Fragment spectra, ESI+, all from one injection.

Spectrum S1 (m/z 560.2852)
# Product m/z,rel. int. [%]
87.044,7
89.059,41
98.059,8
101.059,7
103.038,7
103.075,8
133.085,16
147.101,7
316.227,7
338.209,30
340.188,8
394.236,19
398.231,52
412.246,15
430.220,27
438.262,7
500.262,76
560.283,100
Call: Assigned ions: 500.262 C26H39NNaO7+, 398.231 C22H33NNaO4+. Likely formula C28H43NO9 ([M+Na]+, ion C28H43NNaO9+). RT 400 s.

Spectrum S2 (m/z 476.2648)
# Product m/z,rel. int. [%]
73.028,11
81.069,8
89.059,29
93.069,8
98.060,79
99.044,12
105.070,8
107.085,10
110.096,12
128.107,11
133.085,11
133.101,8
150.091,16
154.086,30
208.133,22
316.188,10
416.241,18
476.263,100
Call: Fragments: 154.086 C8H12NO2+, 98.060 C5H8NO+. Ion formula C26H38NO7+; adduct and structure open. Possibly formed in the source. RT 391 s.

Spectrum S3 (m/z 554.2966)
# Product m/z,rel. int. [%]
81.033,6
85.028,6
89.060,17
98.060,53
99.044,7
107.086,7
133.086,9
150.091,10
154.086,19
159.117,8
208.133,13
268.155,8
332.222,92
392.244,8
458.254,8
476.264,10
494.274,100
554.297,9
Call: Peaks explained: 494.274 C26H40NO8+, 332.222 C20H30NO3+, 98.060 C5H8NO+. Ion formula C28H44NO10+; adduct and structure open. RT 390 s.

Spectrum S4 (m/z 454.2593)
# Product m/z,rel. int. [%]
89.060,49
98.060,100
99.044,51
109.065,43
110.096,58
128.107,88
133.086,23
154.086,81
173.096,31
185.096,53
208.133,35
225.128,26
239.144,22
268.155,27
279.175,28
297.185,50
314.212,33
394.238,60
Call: Ion formula C27H36NO5+; adduct and structure open. RT 403 s.

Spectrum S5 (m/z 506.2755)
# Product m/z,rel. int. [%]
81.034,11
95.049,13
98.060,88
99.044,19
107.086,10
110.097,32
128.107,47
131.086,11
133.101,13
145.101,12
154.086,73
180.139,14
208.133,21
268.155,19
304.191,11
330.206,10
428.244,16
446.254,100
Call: Main product ions: 446.254 C25H36NO6+, 208.133 C12H18NO2+, 154.086 C8H12NO2+, 128.107 C7H14NO+, 110.097 C7H12N+, 98.060 C5H8NO+. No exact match. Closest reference: a known compound, CC(=O)OC(C)C=CC(=O)NC1CC(C)C(CC=C(C)C=CC2OC(C)(O)CC3(CO3)C2O)OC1C ([M+H-2H2O]+ 472.2694), shifted by +34.0055 (+H2O2). Ion formula C27H40NO8+. The scaffold is a hypothesis. RT 405 s.

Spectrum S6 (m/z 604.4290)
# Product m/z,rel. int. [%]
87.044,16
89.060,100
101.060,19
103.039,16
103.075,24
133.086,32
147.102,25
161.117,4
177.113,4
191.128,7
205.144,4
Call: Fragment formulas: 147.102 C7H15O3+, 103.075 C5H11O2+, 89.060 C4H9O2+. Likely formula C28H58O12 ([M+NH4]+, ion C28H62NO12+). Class: Organooxygen compounds. RT 400 s.

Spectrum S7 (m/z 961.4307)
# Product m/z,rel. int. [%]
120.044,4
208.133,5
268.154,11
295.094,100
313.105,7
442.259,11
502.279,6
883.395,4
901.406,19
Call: Unassigned. RT 398 s.

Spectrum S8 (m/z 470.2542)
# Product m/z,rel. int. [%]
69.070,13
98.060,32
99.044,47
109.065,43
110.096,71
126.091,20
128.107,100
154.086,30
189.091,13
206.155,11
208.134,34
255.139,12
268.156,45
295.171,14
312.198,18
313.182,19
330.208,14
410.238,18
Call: Main product ions: 208.134 C12H18NO2+, 128.107 C7H14NO+, 110.096 C7H12N+, 109.065 C7H9O+, 99.044 C5H7O2+, 98.060 C5H8NO+. Ion formula C27H36NO6+; adduct and structure open. RT 398 s.

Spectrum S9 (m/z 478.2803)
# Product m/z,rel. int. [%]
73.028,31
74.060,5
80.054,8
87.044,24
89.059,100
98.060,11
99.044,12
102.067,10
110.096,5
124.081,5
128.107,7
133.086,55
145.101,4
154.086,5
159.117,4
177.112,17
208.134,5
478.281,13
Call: Assigned ions: 154.086 C8H12NO2+, 128.107 C7H14NO+, 99.044 C5H7O2+, 98.060 C5H8NO+, 87.044 C4H7O2+, 73.028 C3H5O2+. Best ion formula, uncertain: C26H40NO7+. RT 391 s.

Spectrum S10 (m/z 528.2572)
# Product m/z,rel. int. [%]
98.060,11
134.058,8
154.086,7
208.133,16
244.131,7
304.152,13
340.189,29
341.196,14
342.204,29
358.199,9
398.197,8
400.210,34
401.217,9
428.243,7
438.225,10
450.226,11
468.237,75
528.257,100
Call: Likely formula C27H39NO8 ([M+Na]+, ion C27H39NNaO8+). RT 392 s.

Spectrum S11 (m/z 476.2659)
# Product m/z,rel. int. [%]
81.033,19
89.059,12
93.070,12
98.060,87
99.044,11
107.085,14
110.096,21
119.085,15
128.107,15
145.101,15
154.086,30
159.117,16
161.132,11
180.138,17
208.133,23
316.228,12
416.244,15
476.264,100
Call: Ion formula C26H38NO7+; adduct and structure open. RT 400 s.

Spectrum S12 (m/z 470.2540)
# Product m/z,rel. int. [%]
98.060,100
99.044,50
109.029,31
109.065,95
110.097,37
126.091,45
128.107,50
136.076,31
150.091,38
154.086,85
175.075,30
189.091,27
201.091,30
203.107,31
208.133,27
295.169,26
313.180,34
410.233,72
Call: Fragments: 410.233 C25H32NO4+, 154.086 C8H12NO2+, 109.065 C7H9O+, 98.060 C5H8NO+. Ion formula C27H36NO6+; adduct and structure open. RT 390 s.

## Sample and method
Sample origin: Burkholderia
Acquired on: Orbitrap ID-X
Method: Orbitrap ID-X LC-MS/MS
Extract: XAD resin
Project: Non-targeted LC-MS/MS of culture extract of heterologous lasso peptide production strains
